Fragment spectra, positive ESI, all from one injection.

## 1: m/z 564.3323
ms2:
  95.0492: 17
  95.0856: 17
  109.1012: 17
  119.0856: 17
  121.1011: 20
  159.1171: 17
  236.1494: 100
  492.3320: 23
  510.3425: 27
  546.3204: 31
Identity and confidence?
The ion is best explained as C34H46NO6+. Observed at 8.4 min.
Annotated peaks: 95.0492: C6H7O+; 95.0856: C7H11+; 109.1012: C8H13+; 119.0856: C9H11+; 159.1171: C12H15+; 236.1494: C10H22NO5+; 546.3204: C34H44NO5+ loss of H2O

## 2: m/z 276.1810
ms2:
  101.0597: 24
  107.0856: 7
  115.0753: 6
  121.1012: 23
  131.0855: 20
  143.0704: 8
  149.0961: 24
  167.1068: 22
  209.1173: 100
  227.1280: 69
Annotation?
C13H26NO5+; most likely C13H22O5 as [M+NH4]+. No structure assigned. (p = 1.00). Observed at 8.5 min.
Annotated peaks: 101.0597: C5H9O2+; 107.0856: C8H11+; 115.0753: C6H11O2+; 131.0855: C10H11+; 143.0704: C7H11O3+; 149.0961: C10H13O+; 167.1068: C10H15O2+; 209.1173: C12H17O3+ loss of CH9NO2; 227.1280: C12H19O4+ loss of CH7NO

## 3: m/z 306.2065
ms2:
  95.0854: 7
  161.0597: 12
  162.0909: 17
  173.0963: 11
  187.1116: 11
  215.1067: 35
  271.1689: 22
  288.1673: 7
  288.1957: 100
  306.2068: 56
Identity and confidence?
Composition C18H28NO3+; not identified further. (p = 0.99). Observed at 8.9 min.
Annotated peaks: 95.0854: C7H11+; 161.0597: C10H9O2+; 162.0909: C10H12NO+; 173.0963: C12H13O+; 187.1116: C13H15O+; 271.1689: C18H23O2+ loss of H2O + NH3; 288.1957: C18H26NO2+ loss of H2O; 306.2068: C18H28NO3+ precursor

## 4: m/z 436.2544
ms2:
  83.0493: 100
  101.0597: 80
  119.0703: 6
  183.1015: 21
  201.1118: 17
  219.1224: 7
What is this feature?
C20H38NO9+; most likely C20H34O9 as [M+NH4]+. No structure assigned. (p = 0.98). Observed at 8.9 min.
Annotated peaks: 83.0493: C5H7O+; 101.0597: C5H9O2+; 119.0703: C5H11O3+; 183.1015: C10H15O3+; 201.1118: C10H17O4+; 219.1224: C10H19O5+

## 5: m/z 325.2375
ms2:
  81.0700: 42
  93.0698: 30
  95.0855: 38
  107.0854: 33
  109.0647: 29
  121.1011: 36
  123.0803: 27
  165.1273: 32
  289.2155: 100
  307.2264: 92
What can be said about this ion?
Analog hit: 8-hydroxy-8-(3-octyloxiran-2-yl)octanoic acid | CCCCCCCCC1OC1C(O)CCCCCCC(=O)O | [M+H-H2O]+ | delta +27.9949 | +CO. Ion formula C19H33O4+. The formula is firmer than the structure. Observed at 9.0 min.
Annotated peaks: 81.0700: C6H9+; 93.0698: C7H9+; 95.0855: C7H11+; 107.0854: C8H11+; 109.0647: C7H9O+; 123.0803: C8H11O+; 165.1273: C11H17O+; 289.2155: C19H29O2+ loss of 2 H2O; 307.2264: C19H31O3+ loss of H2O

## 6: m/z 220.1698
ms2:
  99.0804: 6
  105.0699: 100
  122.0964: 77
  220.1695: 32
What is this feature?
C14H22NO+; most likely C14H21NO as [M+H]+. No structure assigned. Likely class: Fatty Acyls. (p = 1.00). Observed at 9.0 min.
Annotated peaks: 99.0804: C6H11O+; 105.0699: C8H9+; 122.0964: C8H12N+ loss of C6H10O; 220.1695: C14H22NO+ precursor
Chance of each structure for C14H21NO [M+H]+: 3-methyl-N-(2-phenylethyl)pentanamide, CCC(C)CC(=O)NCCc1ccccc1: 0.13; Phenylethylamide 219.2, CCCCCC(=O)NCCc1ccccc1: 0.09; none of these: 0.78

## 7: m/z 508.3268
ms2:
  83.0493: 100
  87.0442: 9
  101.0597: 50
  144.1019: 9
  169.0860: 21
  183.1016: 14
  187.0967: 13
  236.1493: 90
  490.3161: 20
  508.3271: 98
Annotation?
Composition C28H46NO7+; not identified further. (p = 0.99). Observed at 9.0 min.
Annotated peaks: 83.0493: C5H7O+; 87.0442: C4H7O2+; 101.0597: C5H9O2+; 144.1019: C7H14NO2+; 169.0860: C9H13O3+; 183.1016: C10H15O3+; 187.0967: C9H15O4+; 236.1493: C10H22NO5+; 490.3161: C28H44NO6+ loss of H2O; 508.3271: C28H46NO7+ precursor

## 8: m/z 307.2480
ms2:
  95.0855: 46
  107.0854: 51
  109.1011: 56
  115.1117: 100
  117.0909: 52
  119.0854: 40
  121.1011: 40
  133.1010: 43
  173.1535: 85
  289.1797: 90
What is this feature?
C16H35O5+; most likely C16H34O5 as [M+H]+. No structure assigned. Likely class: Organooxygen compounds. (p = 0.97). Observed at 9.1 min.
Annotated peaks: 95.0855: C7H11+; 107.0854: C8H11+; 109.1011: C8H13+; 115.1117: C7H15O+; 117.0909: C6H13O2+; 119.0854: C9H11+; 133.1010: C10H13+; 173.1535: C10H21O2+
Chance of each structure for C16H34O5 [M+H]+: CCCCOCC(C)OCC(C)OCC(C)OCC(C)O: 0.09; 2-[2-[2-(2-butoxypropoxy)propoxy]propoxy]propan-1-ol, CCCCOC(C)COC(C)COC(C)COC(C)CO: 0.03; none of these: 0.88

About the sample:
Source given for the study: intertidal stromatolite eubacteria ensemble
Mass spectrometer: Q Exactive
Study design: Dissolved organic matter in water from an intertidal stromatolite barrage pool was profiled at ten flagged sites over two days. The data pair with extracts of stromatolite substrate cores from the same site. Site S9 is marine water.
Material: pool water (dissolved organic matter)
Setting: stromatolite barrage pool
Method: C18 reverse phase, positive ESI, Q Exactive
Site: S2
Extract: methanol (100%)
Study: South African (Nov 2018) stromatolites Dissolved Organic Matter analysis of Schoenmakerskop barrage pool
